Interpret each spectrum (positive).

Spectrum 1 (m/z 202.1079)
m, 8 to 33%: 71.0496 [C4H7O+], 81.0703 [C6H9+], 85.0651 [C5H9O+], 93.0702 [C7H9+], 95.0859 [C7H11+], 97.0651 [C6H9O+], 107.0859 [C8H11+ (CH5NO4 lost)], 109.0651 [C7H9O+ (C2H7NO3 lost)], 111.0808 [C7H11O+ (C2H5NO3 lost)], 119.0858, 121.0651 [C8H9O+ (CH7NO3 lost)], 121.1016, 123.0807 [C8H11O+ (CH5NO3 lost)], 137.0967, 139.0757 [C8H11O2+ (CH5NO2 lost)], 141.0915 [C8H13O2+ (CH3NO2 lost)], 142.0868, 151.0759, 155.1070, 156.1023 [C8H14NO2+ (CH2O2 lost)], 167.1071, 168.0740, 169.0865, 202.1081 [precursor]
s, over 33%: 125.0601 [C7H9O2+ (C2H7NO2 lost)], 149.0599 [C9H9O2+ (2 H2O + NH3 lost)], 167.0705 [C9H11O3+ (H2O + NH3 lost)], 185.0813 [C9H13O4+ (NH3 lost)]
Assignment: Composition C9H16NO4+; not identified further. (p = 0.99). Observed at 75 s.

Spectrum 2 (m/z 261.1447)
w, up to 8%: 87.0999, 99.0442, 109.0650, 133.1056, 181.0861, 227.0916
m, 8 to 33%: 130.0502 [C5H8NO3+], 198.1130 [C10H16NO3+ (CH5NO2 lost)], 244.1180 [C11H18NO5+ (NH3 lost)], 261.1447 [precursor]
s, over 33%: 84.0446 [C4H6NO+], 86.0966 [C5H12N+], 132.1023 [C6H14NO2+]
Assignment: gamma-Glutamylleucine, C11H20N2O5, [M+H]+, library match (level 2). SMILES OC(=O)C(CC(C)C)N=C(O)CCC(N)C(=O)O No standard was run, so an isomer is possible. (Carboxylic acids and derivatives). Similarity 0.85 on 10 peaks. Observed at 76 s.

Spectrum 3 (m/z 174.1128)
w, up to 8%: 69.0703 [C5H9+], 72.0812 [C4H10N+], 79.0545 [C6H7+ (C2H9NO3 lost)], 86.0602 [C4H8NO+ (C4H8O2 lost)], 87.0443 [C4H7O2+ (C4H9NO lost)], 99.0443 [C5H7O2+ (C3H9NO lost)], 100.1122 [C6H14N+ (C2H2O3 lost)], 106.9922, 109.0652 [C7H9O+ (CH7NO2 lost)], 121.0650 [C8H9O+ (2 H2O + NH3 lost)], 126.0918 [C7H12NO+ (CH4O2 lost)], 127.0758 [C7H11O2+ (CH5NO lost)], 128.1075 [C7H14NO+ (CH2O2 lost)], 129.0916 [C7H13O2+ (CH3NO lost)], 133.1015, 137.0602, 138.0920 [C8H12NO+ (2 H2O lost)], 157.1056
m, 8 to 33%: 93.0699 [C7H9+ (CH7NO3 lost)], 95.0856 [C7H11+ (CH5NO3 lost)], 111.0806 [C7H11O+ (CH5NO2 lost)], 125.0028, 157.0859 [C8H13O3+ (NH3 lost)], 174.1128 [precursor]
s, over 33%: 97.0649 [C6H9O+ (C2H7NO2 lost)], 139.0756 [C8H11O2+ (H2O + NH3 lost)], 141.0913, 156.1020 [C8H14NO2+ (H2O lost)]
Assignment: Composition C8H16NO3+; not identified further. (p = 0.94). Observed at 79 s.

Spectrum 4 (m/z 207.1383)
w, up to 8%: 133.1017 [C10H13+ (C3H6O2 lost)], 150.0545, 181.0969
m, 8 to 33%: 55.0183 [C3H3O+], 84.9598, 87.0442 [C4H7O2+], 99.0442 [C5H7O2+], 107.0857 [C8H11+], 121.0649 [C8H9O+ (C5H10O lost)], 121.1013 [C9H13+ (C4H6O2 lost)], 123.0806 [C8H11O+ (C5H8O lost)], 149.0965 [C10H13O+ (C3H6O lost)], 151.0391, 151.1122 [C10H15O+ (C3H4O lost)], 155.1069 [C9H15O2+ (C4H4 lost)], 155.8352, 163.0757 [C10H11O2+ (C3H8 lost)], 164.1072, 175.0968, 177.0548, 181.0857, 191.0707, 191.1069 [C12H15O2+ (CH4 lost)]
s, over 33%: 105.0337 [C7H5O+], 109.0650 [C7H9O+ (C6H10O lost)], 149.0599 [C9H9O2+ (C4H10 lost)], 151.0755 [C9H11O2+ (C4H8 lost)], 192.1021
Assignment: Composition C13H19O2+; not identified further. (p = 1.00). Observed at 81 s.

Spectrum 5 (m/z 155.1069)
w, up to 8%: 71.0495 [C4H7O+ (C5H8O lost)], 72.9374, 79.0545 [C6H7+ (C3H8O2 lost)], 81.0700 [C6H9+ (C3H6O2 lost)], 107.0857 [C8H11+ (CH4O2 lost)], 110.0602, 113.9639, 139.0757 [C8H11O2+ (CH4 lost)], 140.0470
m, 8 to 33%: 67.0547 [C5H7+ (C4H8O2 lost)], 69.0702 [C5H9+ (C4H6O2 lost)], 85.0649 [C5H9O+ (C4H6O lost)], 93.0699 [C7H9+ (C2H6O2 lost)], 95.0492 [C6H7O+ (C3H8O lost)], 99.0441 [C5H7O2+ (C4H8 lost)], 109.0650 [C7H9O+ (C2H6O lost)], 109.1013 [C8H13+ (CH2O2 lost)], 111.0806 [C7H11O+ (C2H4O lost)], 127.0757 [C7H11O2+ (C2H4 lost)], 137.0600, 137.0964 [C9H13O+ (H2O lost)]
s, over 33%: 95.0856 [C7H11+ (C2H4O2 lost)], 97.0649 [C6H9O+ (C3H6O lost)], 155.1068 [precursor]
Assignment: Composition C9H15O2+; not identified further. (p = 1.00). Observed at 82 s.

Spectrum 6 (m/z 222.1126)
w, up to 8%: 59.0734, 60.0812 [C3H10N+], 73.0287 [C3H5O2+], 79.0545 [C6H7+], 87.0442 [C4H7O2+], 89.0597, 91.8916, 113.9641, 120.0527, 121.0649 [C8H9O+], 137.9645, 141.9589, 155.9749, 159.9691, 165.0921 [C10H13O2+ (C2H3NO lost)], 177.9565, 179.1265, 200.9729, 205.0858 [C12H13O3+ (NH3 lost)]
m, 8 to 33%: 91.0543 [C7H7+], 93.0700 [C7H9+], 135.0444 [C8H7O2+ (C4H9NO lost)], 163.0391 [C9H7O3+ (C3H9N lost)], 165.0550 [C9H9O3+ (C3H7N lost)]
s, over 33%: 58.0656 [C3H8N+], 119.0494 [C8H7O+], 178.1229 [C11H16NO+ (CO2 lost)], 222.1126 [precursor]
Assignment: Composition C12H16NO3+; not identified further. (p = 1.00). Observed at 86 s.

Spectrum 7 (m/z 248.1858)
w, up to 8%: 69.0339 [C4H5O+], 97.1014 [C7H13+], 102.0554, 111.0807 [C7H11O+], 123.0806 [C8H11O+], 131.1646, 171.1013 [C9H15O3+ (C3H11NO lost)], 177.0915, 196.1052, 212.1649 [C12H22NO2+ (2 H2O lost)], 222.0177, 224.9279
m, 8 to 33%: 107.0857 [C8H11+], 109.0650 [C7H9O+], 121.1013 [C9H13+], 125.0964 [C8H13O+], 135.0807 [C9H11O+], 139.1124 [C9H15O+], 141.0551, 149.0963 [C10H13O+ (C2H13NO3 lost)], 153.0914 [C9H13O2+ (C3H13NO2 lost)], 168.1104, 185.1175 [C10H17O3+ (C2H9NO lost)], 213.1129, 248.1861 [precursor]
s, over 33%: 85.0649 [C5H9O+], 167.1068 [C10H15O2+ (C2H11NO2 lost)], 195.1020
Assignment: Ion C12H26NO4+, likely [M+NH4]+ of C12H22O4; structure open. (p = 0.92). Observed at 90 s.

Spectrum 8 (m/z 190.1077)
w, up to 8%: 93.0700 [C7H9+ (CH7NO4 lost)], 130.0654, 156.0740, 174.0845
m, 8 to 33%: 81.0700 [C6H9+], 109.0649 [C7H9O+ (CH7NO3 lost)], 111.0442 [C6H7O2+ (C2H9NO2 lost)], 127.0756 [C7H11O2+ (CH5NO2 lost)], 138.0633
s, over 33%: 137.0601 [C8H9O2+ (2 H2O + NH3 lost)], 155.0704 [C8H11O3+ (H2O + NH3 lost)], 173.0811 [C8H13O4+ (NH3 lost)]
Assignment: Composition C8H16NO4+; not identified further. (p = 1.00). Observed at 90 s.

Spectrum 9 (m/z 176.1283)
m, 8 to 33%: 81.0701 [C6H9+ (C2H9NO3 lost)], 95.0856 [C7H11+ (CH7NO3 lost)], 97.0649 [C6H9O+ (C2H9NO2 lost)], 123.0807 [C8H11O+ (2 H2O + NH3 lost)], 142.0946
s, over 33%: 141.0913 [C8H13O2+ (H2O + NH3 lost)]
Assignment: Ion C8H18NO3+, likely [M+NH4]+ of C8H14O3; structure open. (p = 0.92). Observed at 92 s.

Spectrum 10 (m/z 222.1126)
w, up to 8%: 59.0734, 60.0812 [C3H10N+], 73.0287 [C3H5O2+], 79.0545 [C6H7+], 89.0598, 109.0649 [C7H9O+], 120.0528, 121.0651 [C8H9O+], 123.0805 [C8H11O+ (C4H5NO2 lost)], 135.0809 [C9H11O+ (C3H5NO2 lost)], 141.9589, 156.9827, 168.1108, 177.9567, 179.1259, 200.9727
m, 8 to 33%: 91.0543 [C7H7+], 93.0699 [C7H9+], 135.0443 [C8H7O2+ (C4H9NO lost)], 155.9748, 163.0391 [C9H7O3+ (C3H9N lost)], 165.0547 [C9H9O3+ (C3H7N lost)]
s, over 33%: 58.0656 [C3H8N+], 119.0494 [C8H7O+], 178.1230 [C11H16NO+ (CO2 lost)], 222.1127 [precursor]
Assignment: Composition C12H16NO3+; not identified further. (p = 1.00). Observed at 97 s.

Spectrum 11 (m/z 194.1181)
w, up to 8%: 73.0287 [C3H5O2+], 81.0700 [C6H9+], 91.8919, 93.0699 [C7H9+], 95.0854 [C7H11+ (C4H5NO2 lost)], 107.0491 [C7H7O+ (C4H9NO lost)], 136.0477, 138.0551 [C7H8NO2+ (C4H8 lost)], 141.9706, 142.9784, 149.0597 [C9H9O2+ (C2H7N lost)], 149.9613, 150.0547 [C8H8NO2+ (C3H8 lost)], 151.0967, 153.0912 [C9H13O2+ (C2H3N lost)], 170.9734, 176.0703, 177.0548, 177.0913 [C11H13O2+ (NH3 lost)]
m, 8 to 33%: 58.0656 [C3H8N+], 89.0598, 107.0855 [C8H11+ (C3H5NO2 lost)], 121.1014 [C9H13+ (C2H3NO2 lost)], 133.0862, 135.0807 [C9H11O+ (C2H5NO lost)], 149.0963 [C10H13O+ (CH3NO lost)]
s, over 33%: 135.0443 [C8H7O2+ (C3H9N lost)], 194.1180 [precursor]
Assignment: Composition C11H16NO2+; not identified further. (p = 0.95). Observed at 97 s.

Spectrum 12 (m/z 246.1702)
m, 8 to 33%: 95.0493 [C6H7O+], 99.0441 [C5H7O2+], 109.0650 [C7H9O+], 111.0806 [C7H11O+], 113.0598 [C6H9O2+], 121.1015 [C9H13+], 123.0808 [C8H11O+], 124.0872, 135.0809 [C9H11O+], 137.0965 [C9H13O+], 147.0807 [C10H11O+ (C2H13NO3 lost)], 149.0962 [C10H13O+ (C2H11NO3 lost)], 153.0911 [C9H13O2+ (C3H11NO2 lost)], 167.0702, 168.8461, 169.0862 [C9H13O3+ (C3H11NO lost)], 185.1177 [C10H17O3+ (C2H7NO lost)], 193.0865, 211.0969, 224.9280, 229.1073, 231.0865, 246.1699 [precursor]
s, over 33%: 85.0649 [C5H9O+], 125.0600 [C7H9O2+], 165.0911 [C10H13O2+ (C2H11NO2 lost)], 167.1070 [C10H15O2+ (C2H9NO2 lost)], 183.1019 [C10H15O3+ (C2H9NO lost)]
Assignment: Ion C12H24NO4+, likely [M+NH4]+ of C12H20O4; structure open. (p = 0.91). Observed at 100 s.

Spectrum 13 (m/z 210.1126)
w, up to 8%: 69.0702 [C5H9+], 73.0286 [C3H5O2+], 73.0651 [C4H9O+], 80.9480, 81.0701 [C6H9+], 85.0649 [C5H9O+], 87.0443 [C4H7O2+], 95.0492 [C6H7O+], 95.0604, 97.0649 [C6H9O+], 99.0443 [C5H7O2+], 107.0859 [C8H11+], 109.0648 [C7H9O+], 123.0806 [C8H11O+ (C3H5NO2 lost)], 133.1015 [C10H13+ (CH3NO3 lost)], 135.0808 [C9H11O+ (C2H5NO2 lost)], 149.0963 [C10H13O+ (CH3NO2 lost)], 150.0628, 151.0392 [C8H7O3+ (C3H9N lost)], 151.0754 [C9H11O2+ (C2H5NO lost)], 165.0547 [C9H9O3+ (C2H7N lost)], 165.0913 [C10H13O2+ (CH3NO lost)], 192.1022 [C11H14NO2+ (H2O lost)], 193.0861 [C11H13O3+ (NH3 lost)]
m, 8 to 33%: 96.0445 [C5H6NO+], 105.0337 [C7H5O+], 149.0599 [C9H9O2+ (C2H7NO lost)]
s, over 33%: 210.1128 [precursor]
Assignment: Composition C11H16NO3+; not identified further. (p = 0.98). Observed at 104 s.

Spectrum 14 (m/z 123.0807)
w, up to 8%: 55.0183 [C3H3O+ (C5H8 lost)], 55.0548 [C4H7+ (C4H4O lost)], 68.0499, 69.0339 [C4H5O+ (C4H6 lost)], 79.0545 [C6H7+ (C2H4O lost)], 80.0496, 81.0449, 82.0733, 83.0606, 89.0600, 93.0700 [C7H9+ (CH2O lost)], 94.0654, 95.0492 [C6H7O+ (C2H4 lost)], 95.0606, 96.0810, 97.0284, 97.0650 [C6H9O+ (C2H2 lost)], 100.0245, 106.0082, 106.0730, 107.0605
m, 8 to 33%: 67.0546 [C5H7+ (C3H4O lost)], 81.0701 [C6H9+ (C2H2O lost)], 95.0856 [C7H11+ (CO lost)], 96.0444, 105.0701 [C8H9+ (H2O lost)], 112.0395
s, over 33%: 123.0806 [precursor]
Assignment: Composition C8H11O+; not identified further. (p = 0.99). Observed at 105 s.

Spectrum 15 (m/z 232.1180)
w, up to 8%: 100.0476, 169.0861 [C9H13O3+ (CH5NO2 lost)], 232.1178 [precursor]
m, 8 to 33%: 69.0702 [C5H9+], 84.0446, 97.0649 [C6H9O+], 101.0234 [C4H5O3+], 102.0551, 115.0755 [C6H11O2+], 151.0755 [C9H11O2+ (CH7NO3 lost)], 179.0706 [C10H11O3+ (2 H2O + NH3 lost)], 197.0813 [C10H13O4+ (H2O + NH3 lost)], 215.0916 [C10H15O5+ (NH3 lost)]
s, over 33%: 99.0442 [C5H7O2+]
Assignment: Composition C10H18NO5+; not identified further. (p = 1.00). Observed at 106 s.

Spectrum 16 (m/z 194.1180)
w, up to 8%: 55.0184 [C3H3O+], 59.0496 [C3H7O+], 70.0654 [C4H8N+], 73.0287 [C3H5O2+], 87.0443 [C4H7O2+], 93.0699 [C7H9+], 95.0490 [C6H7O+ (C5H9NO lost)], 107.0859 [C8H11+ (C3H5NO2 lost)], 109.0649 [C7H9O+ (C4H7NO lost)], 109.9588, 119.9508, 121.0649 [C8H9O+ (C3H7NO lost)], 130.0169, 131.9512, 133.0862, 135.1171 [C10H15+ (CHNO2 lost)], 141.0550, 141.9704, 149.0598 [C9H9O2+ (C2H7N lost)], 149.0963 [C10H13O+ (CH3NO lost)], 154.9672, 170.9735, 176.0706, 177.0911 [C11H13O2+ (NH3 lost)]
m, 8 to 33%: 58.0656 [C3H8N+]
s, over 33%: 89.0598, 135.0444 [C8H7O2+ (C3H9N lost)], 194.1180 [precursor]
Assignment: Composition C11H16NO2+; not identified further. (p = 0.99). Observed at 107 s.
Ranked candidates: (3-carboxyphenyl)methyl-trimethylazanium, C[N+](C)(C)Cc1cccc(C(=O)O)c1 as [M]+ 0.22 | (4-carboxyphenyl)methyl-trimethylazanium, C[N+](C)(C)Cc1ccc(C(=O)O)cc1 as [M]+ 0.17 | 1,3-Benzodioxolylbutanamine, CCC(N)Cc1ccc2c(c1)OCO2 as [M+H]+ 0.11 | C[N+](C)(C)CC(=O)c1ccc(O)cc1 as [M]+ (in silico) 0.03 | none of these 0.47

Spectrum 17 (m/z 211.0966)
w, up to 8%: 81.0701 [C6H9+], 89.0597 [C4H9O2+], 125.0962 [C8H13O+ (C3H2O3 lost)], 139.0393 [C7H7O3+ (C4H8O lost)], 150.0630, 192.1023, 193.0862 [C11H13O3+ (H2O lost)], 193.1228
m, 8 to 33%: 95.0491 [C6H7O+], 99.0441 [C5H7O2+], 107.0856 [C8H11+], 109.0649 [C7H9O+], 109.1014 [C8H13+], 119.0860 [C9H11+ (C2H4O4 lost)], 121.1013 [C9H13+ (C2H2O4 lost)], 123.0805 [C8H11O+ (C3H4O3 lost)], 133.1015 [C10H13+ (CH2O4 lost)], 135.0808 [C9H11O+ (C2H4O3 lost)], 149.0963 [C10H13O+ (CH2O3 lost)], 151.0392 [C8H7O3+ (C3H8O lost)], 151.0755 [C9H11O2+ (C2H4O2 lost)], 153.0546 [C8H9O3+ (C3H6O lost)], 153.0913 [C9H13O2+ (C2H2O2 lost)], 165.0910 [C10H13O2+ (CH2O2 lost)], 167.0704 [C9H11O3+ (C2H4O lost)], 211.0949 [precursor]
s, over 33%: 105.0336 [C7H5O+], 149.0600 [C9H9O2+ (C2H6O2 lost)]
Assignment: Composition C11H15O4+; not identified further. (p = 1.00). Observed at 108 s.

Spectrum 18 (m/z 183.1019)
w, up to 8%: 95.0492 [C6H7O+ (C4H8O2 lost)], 100.0474, 101.0598 [C5H9O2+ (C5H6O lost)], 109.0649 [C7H9O+ (C3H6O2 lost)], 124.0840, 126.0633, 138.0997
m, 8 to 33%: 71.0494 [C4H7O+], 81.0701 [C6H9+], 95.0856 [C7H11+ (C3H4O3 lost)], 109.1013 [C8H13+ (C2H2O3 lost)], 113.9639, 119.0857 [C9H11+ (CH2O2 + H2O lost)], 127.0756 [C7H11O2+ (C3H4O lost)], 141.0913 [C8H13O2+ (C2H2O lost)], 147.0807 [C10H11O+ (2 H2O lost)], 155.1068 [C9H15O2+ (CO lost)], 166.0945
s, over 33%: 93.0700 [C7H9+ (C3H6O3 lost)], 97.0649 [C6H9O+ (C4H6O2 lost)], 99.0441 [C5H7O2+ (C5H8O lost)], 123.0806 [C8H11O+ (C2H4O2 lost)], 125.0600 [C7H9O2+ (C3H6O lost)], 137.0964 [C9H13O+ (CH2O2 lost)], 165.0912 [C10H13O2+ (H2O lost)], 183.1019 [precursor]
Assignment: Composition C10H15O3+; not identified further. (p = 1.00). Observed at 110 s.

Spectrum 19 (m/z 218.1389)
w, up to 8%: 123.0807 [C8H11O+ (C2H9NO3 lost)], 125.0600 [C7H9O2+ (C3H11NO2 lost)], 127.0756 [C7H11O2+ (C3H9NO2 lost)], 141.0913 [C8H13O2+ (C2H7NO2 lost)]
m, 8 to 33%: 99.0442 [C5H7O2+], 137.0965 [C9H13O+ (CH7NO3 lost)], 155.1068 [C9H15O2+ (CH5NO2 lost)], 165.0912 [C10H13O2+ (2 H2O + NH3 lost)], 184.1053
s, over 33%: 183.1020 [C10H15O3+ (H2O + NH3 lost)]
Assignment: Ion C10H20NO4+, likely [M+NH4]+ of C10H16O4; structure open. (p = 0.99). Observed at 115 s.
Ranked candidates for C10H16O4 [M+NH4]+: 6,9-dioxo-decanoic acid, CC(=O)CCC(=O)CCCCC(=O)O 0.18 | none of these 0.82

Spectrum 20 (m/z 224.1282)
w, up to 8%: 60.0813, 71.0494 [C4H7O+], 91.0543 [C7H7+], 95.0492 [C6H7O+], 107.0857 [C8H11+], 119.0494 [C8H7O+], 119.0858 [C9H11+], 121.1014 [C9H13+], 123.0807 [C8H11O+], 139.1120 [C9H15O+ (C3H3NO2 lost)], 141.9588, 155.9749, 165.0910 [C10H13O2+ (C2H5NO lost)], 166.0583, 177.9565, 200.9727, 207.1382
m, 8 to 33%: 58.0656, 79.0545 [C6H7+], 99.0442 [C5H7O2+], 121.0650 [C8H9O+], 147.0808 [C10H11O+ (C2H7NO2 lost)], 161.0962 [C11H13O+ (CH5NO2 lost)], 189.0911 [C12H13O2+ (H2O + NH3 lost)], 207.1006
s, over 33%: 93.0700 [C7H9+], 165.0548 [C9H9O3+ (C3H9N lost)], 224.1283 [precursor]
Assignment: Composition C12H18NO3+; not identified further. (p = 1.00). Observed at 117 s.

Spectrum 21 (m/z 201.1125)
w, up to 8%: 67.0546 [C5H7+], 95.0492 [C6H7O+], 101.0599 [C5H9O2+], 109.0650 [C7H9O+ (C3H8O3 lost)], 131.9748, 166.0947, 184.1337
m, 8 to 33%: 71.0495 [C4H7O+], 81.0701 [C6H9+], 93.0700 [C7H9+], 95.0856 [C7H11+], 97.0648 [C6H9O+], 109.1014 [C8H13+ (C2H4O4 lost)], 119.0858 [C9H11+ (CH6O4 lost)], 123.0806 [C8H11O+ (C2H6O3 lost)], 125.0600 [C7H9O2+ (C3H8O2 lost)], 127.0756 [C7H11O2+ (C3H6O2 lost)], 137.0964 [C9H13O+ (CH2O2 + H2O lost)], 139.0757 [C8H11O2+ (C2H6O2 lost)], 141.0913 [C8H13O2+ (C2H4O2 lost)], 147.0810 [C10H11O+ (3 H2O lost)], 155.1068 [C9H15O2+ (CH2O2 lost)], 167.0705 [C9H11O3+ (CH6O lost)], 184.1052
s, over 33%: 99.0441 [C5H7O2+], 165.0912 [C10H13O2+ (2 H2O lost)], 183.1019 [C10H15O3+ (H2O lost)]
Assignment: Ion C10H17O4+, likely [M+H]+ of C10H16O4; structure open. (p = 0.90). Observed at 117 s.
Ranked candidates for C10H16O4 [M+H]+: 6,9-dioxo-decanoic acid, CC(=O)CCC(=O)CCCCC(=O)O 0.31 | none of these 0.69

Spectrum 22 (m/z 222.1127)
w, up to 8%: 59.0734, 60.0812 [C3H10N+], 79.0544 [C6H7+], 89.0598, 95.0492 [C6H7O+], 107.0492 [C7H7O+], 113.9639, 119.0857 [C9H11+], 120.0526, 121.1014 [C9H13+], 155.9748, 163.0752 [C10H11O2+ (C2H5NO lost)], 163.1230, 177.9565, 179.1261, 187.1330, 205.1229
m, 8 to 33%: 91.0543 [C7H7+], 93.0699 [C7H9+], 121.0649 [C8H9O+], 135.0443 [C8H7O2+ (C4H9NO lost)], 162.0551 [C9H8NO2+ (C3H8O lost)], 163.0390 [C9H7O3+ (C3H9N lost)], 165.0547 [C9H9O3+ (C3H7N lost)]
s, over 33%: 58.0656 [C3H8N+], 119.0494 [C8H7O+], 178.1228 [C11H16NO+ (CO2 lost)], 222.1126 [precursor]
Assignment: Composition C12H16NO3+; not identified further. (p = 1.00). Observed at 118 s.

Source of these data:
Sample origin: Homo sapiens
Acquired on: Q Exactive
Study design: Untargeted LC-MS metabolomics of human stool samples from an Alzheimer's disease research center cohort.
Material: stool
Study: U19 Stanford ADRC Samples
Accession: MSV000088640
